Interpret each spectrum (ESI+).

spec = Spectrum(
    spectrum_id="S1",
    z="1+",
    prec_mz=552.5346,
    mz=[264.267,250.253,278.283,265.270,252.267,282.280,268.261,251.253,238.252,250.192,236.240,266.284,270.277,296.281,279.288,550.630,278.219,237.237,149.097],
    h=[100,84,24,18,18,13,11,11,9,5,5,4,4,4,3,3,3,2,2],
    ann=["C18H34N+","C17H32N+","C19H36N+","","C17H34N+","C18H36NO+","C17H34NO+","","C16H32N+","","","C18H36N+","C17H36NO+","","","","","",""]
)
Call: Level 3: Cer 35:1;O2 | C35H69NO3 | [M+H]+. Only the total of carbons and double bonds is known. Elutes at 579 s.

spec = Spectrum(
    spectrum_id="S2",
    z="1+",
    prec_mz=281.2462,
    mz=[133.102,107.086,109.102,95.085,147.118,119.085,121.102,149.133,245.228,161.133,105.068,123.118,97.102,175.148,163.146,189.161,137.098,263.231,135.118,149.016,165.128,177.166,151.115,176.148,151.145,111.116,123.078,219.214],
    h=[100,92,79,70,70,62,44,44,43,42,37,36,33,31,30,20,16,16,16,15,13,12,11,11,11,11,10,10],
    ann=["C10H13+","C8H11+","C8H13+","C7H11+","C11H15+","C9H11+","C9H13+","C11H17+","C18H29+ (2 H2O lost)","","","C9H15+","C7H13+","","C12H19+","","","","C10H15+","","C11H17O+","","","","","C8H15+","",""]
)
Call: The ion is C18H33O2+. (p = 1.00). Elutes at 437 s.

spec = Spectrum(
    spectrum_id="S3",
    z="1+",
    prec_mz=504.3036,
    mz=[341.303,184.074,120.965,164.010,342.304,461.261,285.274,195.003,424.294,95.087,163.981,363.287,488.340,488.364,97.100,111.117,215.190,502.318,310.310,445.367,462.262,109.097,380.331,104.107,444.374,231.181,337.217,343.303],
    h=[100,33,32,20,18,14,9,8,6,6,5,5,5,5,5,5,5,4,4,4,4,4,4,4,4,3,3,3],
    ann=["C21H41O3+","","","","","C21H43NaO7P+ (C2H5N lost)","","","C22H44NNaO3P+ (CH4O4 lost)","C7H11+","","C21H40NaO3+","","","C7H13+","C8H15+","","","C20H40NO+","","","","","","","","",""]
)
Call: The ion is C23H48NNaO7P+. Class: Glycerophospholipids. (p = 1.00). Elutes at 377 s.

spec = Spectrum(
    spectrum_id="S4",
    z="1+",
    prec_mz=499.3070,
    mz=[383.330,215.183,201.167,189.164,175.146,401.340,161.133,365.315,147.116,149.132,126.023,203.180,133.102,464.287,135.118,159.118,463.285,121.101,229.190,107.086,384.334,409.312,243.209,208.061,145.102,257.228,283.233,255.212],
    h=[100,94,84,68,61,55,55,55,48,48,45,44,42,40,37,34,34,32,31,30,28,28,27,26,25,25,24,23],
    ann=["C24H47OS+","C13H27S+","C12H25S+","C14H21+","C13H19+","C27H45O2+ (H2O4S lost)","C12H17+","","C11H15+","C11H17+","","C15H23+","C10H13+","","C10H15+","C12H15+","C27H43O4S+ (2 H2O lost)","C9H13+","","C8H11+","","C25H45O2S+ (C2H2O4 lost)","C18H27+","","C11H13+","","",""]
)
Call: Ion formula probably C27H47O6S+. Class: Steroids and steroid derivatives. (p = 0.53). Elutes at 318 s.

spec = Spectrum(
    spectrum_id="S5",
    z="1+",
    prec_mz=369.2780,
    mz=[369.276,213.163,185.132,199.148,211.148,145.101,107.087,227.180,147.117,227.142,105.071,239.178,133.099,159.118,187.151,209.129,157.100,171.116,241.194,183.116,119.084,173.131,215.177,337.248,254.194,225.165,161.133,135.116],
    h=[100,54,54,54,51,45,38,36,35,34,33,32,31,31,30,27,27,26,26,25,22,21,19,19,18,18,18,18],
    ann=["C25H37O2+ (precursor)","C16H21+","C14H17+","C15H19+","C16H19+","C11H13+","C8H11+","C17H23+","C11H15+","C16H19O+","C8H9+","C18H23+","C10H13+","C12H15+","","","C12H13+","C13H15+","C18H25+","C14H15+","C9H11+","C13H17+","C16H23+","","","C17H21+","C12H17+","C10H15+"]
)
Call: The ion is C25H37O2+. Class: Steroids and steroid derivatives. (p = 1.00). Elutes at 338 s.

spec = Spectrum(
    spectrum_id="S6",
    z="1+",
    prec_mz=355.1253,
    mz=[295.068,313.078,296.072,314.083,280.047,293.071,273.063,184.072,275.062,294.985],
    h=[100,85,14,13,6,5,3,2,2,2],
    ann=["C14H10F3N2O2+ (C3H8O lost)","C14H12F3N2O3+ (C3H6 lost)","","","","C14H11F2N2O3+ (C3H7F lost)","","","",""]
)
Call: Ion C17H18F3N2O3+, likely [M+H]+ of C17H17F3N2O3; structure open. Class: Benzene and substituted derivatives. (p = 0.97). Elutes at 381 s.

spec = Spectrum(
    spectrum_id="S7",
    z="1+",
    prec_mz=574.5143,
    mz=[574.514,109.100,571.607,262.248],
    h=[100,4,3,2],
    ann=["C35H69NNaO3+ (precursor)","","","C16H33NNa+"]
)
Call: [M+Na]+ of Cer 35:1;O2, C35H69NO3. Another ion of the same compound would help confirm this. (p = 0.91). Elutes at 574 s.

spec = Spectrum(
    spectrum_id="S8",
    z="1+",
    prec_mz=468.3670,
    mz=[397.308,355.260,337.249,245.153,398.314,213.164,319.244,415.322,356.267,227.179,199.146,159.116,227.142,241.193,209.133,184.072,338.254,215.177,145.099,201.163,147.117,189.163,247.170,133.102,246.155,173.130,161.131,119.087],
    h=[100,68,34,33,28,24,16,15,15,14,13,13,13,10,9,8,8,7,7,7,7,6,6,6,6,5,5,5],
    ann=["C27H41O2+ (H9NO3 lost)","C24H35O2+","C24H33O+","C16H21O2+","","C16H21+","C17H35O5+","C27H43O3+ (2 H2O + NH3 lost)","","C17H23+","C15H19+","C12H15+","C16H19O+","C18H25+","C16H17+","","","","","C15H21+","C11H15+","C14H21+","C16H23O2+","C10H13+","","","C12H17+","C9H11+"]
)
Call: Ion C27H50NO5+, likely [M+NH4]+ of C27H46O5; structure open. Class: Steroids and steroid derivatives. (p = 0.98). Elutes at 371 s.
Structure candidates for C27H46O5 [M+NH4]+, most likely first: CC(C)OC(=O)CCC(C)C1CCC2C3C(O)CC4CC(O)CCC4(C)C3CC(O)C12C, p=0.45; CCCOC(=O)CCC(C)C1CCC2C3C(O)CC4CC(O)CCC4(C)C3CC(O)C12C, p=0.06; CC(C)OC1CCC2(C)C(C1)CC(O)C1C2CC(O)C2(C)C(C(C)CCC(=O)O)CCC12, p=0.05; something else, p=0.44

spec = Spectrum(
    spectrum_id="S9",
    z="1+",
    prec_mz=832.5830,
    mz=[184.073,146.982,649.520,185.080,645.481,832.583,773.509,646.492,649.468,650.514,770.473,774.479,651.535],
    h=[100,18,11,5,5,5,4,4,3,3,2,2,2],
    ann=["","","","","C36H70O7P+","C48H83NO8P+ (precursor)","C45H74O8P+ (C3H9N lost)","","","","","",""]
)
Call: Ion C48H83NO8P+, likely [M+H]+ of C48H82NO8P; structure open. Class: Glycerophospholipids. (p = 0.94). Elutes at 555 s.

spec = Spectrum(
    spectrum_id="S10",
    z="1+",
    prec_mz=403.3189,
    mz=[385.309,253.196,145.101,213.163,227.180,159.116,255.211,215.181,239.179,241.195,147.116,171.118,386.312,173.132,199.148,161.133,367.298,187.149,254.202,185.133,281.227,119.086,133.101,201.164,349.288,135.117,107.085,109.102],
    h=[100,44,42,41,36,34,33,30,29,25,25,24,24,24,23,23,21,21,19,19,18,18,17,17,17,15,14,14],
    ann=["C26H41O2+ (H2O lost)","","C11H13+","C16H21+","C17H23+","C12H15+","C19H27+","C16H23+","","C18H25+","C11H15+","C13H15+","","C13H17+","C15H19+","C12H17+","C26H39O+ (2 H2O lost)","C14H19+","","C14H17+","","C9H11+","C10H13+","C15H21+","C26H37+ (3 H2O lost)","C10H15+","C8H11+","C8H13+"]
)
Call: The ion is C26H43O3+. Class: Steroids and steroid derivatives. (p = 1.00). Elutes at 292 s.

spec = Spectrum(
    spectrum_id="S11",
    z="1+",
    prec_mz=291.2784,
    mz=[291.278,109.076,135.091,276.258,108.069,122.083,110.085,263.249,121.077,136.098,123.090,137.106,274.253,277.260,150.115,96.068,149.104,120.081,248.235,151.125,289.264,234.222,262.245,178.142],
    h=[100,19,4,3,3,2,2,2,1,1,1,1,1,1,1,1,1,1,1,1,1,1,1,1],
    ann=["C19H35N2+ (precursor)","C6H9N2+","C8H11N2+","","","","","C17H31N2+ (C2H4 lost)","C7H9N2+","","C7H11N2+","C8H13N2+","C19H32N+ (NH3 lost)","","","","","","","","","","",""]
)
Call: The ion is C19H35N2+. (p = 0.99). Elutes at 494 s.

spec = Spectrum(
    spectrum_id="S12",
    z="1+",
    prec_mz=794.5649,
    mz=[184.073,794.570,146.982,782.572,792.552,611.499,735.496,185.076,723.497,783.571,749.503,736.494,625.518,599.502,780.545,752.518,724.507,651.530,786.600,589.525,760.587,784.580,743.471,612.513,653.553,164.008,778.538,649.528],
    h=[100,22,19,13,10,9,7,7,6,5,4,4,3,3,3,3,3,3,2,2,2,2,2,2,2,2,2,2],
    ann=["","C45H81NO8P+ (precursor)","C4H4O4P+","","","","C42H72O8P+ (C3H9N lost)","","C41H72O8P+ (C4H9N lost)","","C43H74O8P+ (C2H7N lost)","","","","","","","","","","","","","","","","",""]
)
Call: Ion formula probably C45H81NO8P+. Elutes at 537 s.

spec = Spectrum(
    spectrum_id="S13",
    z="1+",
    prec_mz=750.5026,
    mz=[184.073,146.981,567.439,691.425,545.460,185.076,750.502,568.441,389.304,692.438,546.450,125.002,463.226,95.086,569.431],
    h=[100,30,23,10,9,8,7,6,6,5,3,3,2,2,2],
    ann=["","C2H5NaO4P+","","C37H65NaO8P+ (C3H9N lost)","C35H61O4+","","C40H74NNaO8P+ (precursor)","","","","","","","",""]
)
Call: The ion is C40H74NNaO8P+. Class: Glycerophospholipids. (p = 0.96). Elutes at 504 s.

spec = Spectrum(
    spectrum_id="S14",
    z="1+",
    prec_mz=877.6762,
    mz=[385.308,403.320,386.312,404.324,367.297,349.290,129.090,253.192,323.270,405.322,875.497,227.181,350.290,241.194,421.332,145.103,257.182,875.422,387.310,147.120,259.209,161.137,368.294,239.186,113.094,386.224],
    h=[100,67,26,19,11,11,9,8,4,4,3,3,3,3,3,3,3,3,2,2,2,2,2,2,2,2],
    ann=["C26H41O2+","C26H43O3+","","","C26H39O+","C26H37+","C7H13O2+","C19H25+","C24H35+","","","","","","","","","","","","","","","","",""]
)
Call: The ion is C52H93O10+. Class: Steroids and steroid derivatives. (p = 0.92). Elutes at 295 s.
Structure candidates for C26H46O5 [2M+H]+, most likely first: CC(O)C(O)CCC(C)C1CCC2C3C(O)CC4CC(O)CCC4(C)C3CC(O)C12C, p=0.21; CC(CCC(O)CCO)C1CCC2C3C(O)CC4CC(O)CCC4(C)C3CC(O)C12C, p=0.11; something else, p=0.68

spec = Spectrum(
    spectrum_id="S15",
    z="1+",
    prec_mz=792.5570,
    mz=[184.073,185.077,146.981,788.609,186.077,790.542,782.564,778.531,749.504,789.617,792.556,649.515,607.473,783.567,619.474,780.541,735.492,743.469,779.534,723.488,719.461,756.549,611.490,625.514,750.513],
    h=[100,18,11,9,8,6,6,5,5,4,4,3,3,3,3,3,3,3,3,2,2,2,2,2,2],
    ann=["","","","","","","","C44H77NO8P+ (CH2 lost)","C43H74O8P+ (C2H5N lost)","","C45H79NO8P+ (precursor)","","","","","","","","","","","","","",""]
)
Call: Ion formula probably C45H79NO8P+. Elutes at 547 s.

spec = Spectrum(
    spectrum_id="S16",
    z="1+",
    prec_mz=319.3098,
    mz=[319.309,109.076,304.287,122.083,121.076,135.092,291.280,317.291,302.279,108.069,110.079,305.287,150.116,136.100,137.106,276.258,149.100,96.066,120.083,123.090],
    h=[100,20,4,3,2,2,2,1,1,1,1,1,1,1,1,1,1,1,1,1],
    ann=["C21H39N2+ (precursor)","C6H9N2+","","","C7H9N2+","C8H11N2+","C19H35N2+ (C2H4 lost)","","","","","","","","C8H13N2+","","","","",""]
)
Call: The ion is C21H39N2+. (p = 0.99). Elutes at 525 s.

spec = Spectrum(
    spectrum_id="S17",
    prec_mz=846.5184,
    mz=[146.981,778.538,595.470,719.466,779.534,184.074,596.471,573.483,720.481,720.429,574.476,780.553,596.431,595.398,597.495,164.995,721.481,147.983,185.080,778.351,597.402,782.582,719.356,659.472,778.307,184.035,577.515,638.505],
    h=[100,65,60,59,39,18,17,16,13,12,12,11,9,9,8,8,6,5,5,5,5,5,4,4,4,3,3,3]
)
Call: No confident match or formula. Elutes at 607 s.

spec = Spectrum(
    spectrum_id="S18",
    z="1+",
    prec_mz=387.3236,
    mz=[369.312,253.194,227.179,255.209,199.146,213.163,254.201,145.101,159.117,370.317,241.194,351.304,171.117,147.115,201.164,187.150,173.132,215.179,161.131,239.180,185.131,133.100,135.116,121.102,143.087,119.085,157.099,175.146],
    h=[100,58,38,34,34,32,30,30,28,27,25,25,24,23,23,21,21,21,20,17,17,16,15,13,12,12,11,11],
    ann=["C26H41O+ (H2O lost)","","C17H23+","C19H27+","C15H19+","C16H21+","","C11H13+","C12H15+","","C18H25+","C26H39+ (2 H2O lost)","C13H15+","C11H15+","C15H21+","","C13H17+","C16H23+","C12H17+","","C14H17+","C10H13+","C10H15+","C9H13+","C11H11+","C9H11+","C12H13+",""]
)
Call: The ion is C26H43O2+. Class: Steroids and steroid derivatives. (p = 1.00). Elutes at 336 s.

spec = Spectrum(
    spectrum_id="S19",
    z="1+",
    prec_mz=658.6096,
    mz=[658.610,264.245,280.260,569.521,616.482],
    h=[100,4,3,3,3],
    ann=["C41H81NNaO3+ (precursor)","","C16H35NNaO+","C37H70NaO2+ (C4H11NO lost)",""]
)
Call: [M+Na]+ of Cer 41:1;O2, C41H81NO3. Another ion of the same compound would help confirm this. (p = 0.92). Elutes at 722 s.

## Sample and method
Source given for the study: animalia
Mass spectrometer: maXis
Preparation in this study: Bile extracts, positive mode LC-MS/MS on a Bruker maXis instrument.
Material: bile
Method: positive mode LC-MS/MS, maXis
Dataset: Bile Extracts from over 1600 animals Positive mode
Tags: Bile Acids, Animals, Bile Salts
Repository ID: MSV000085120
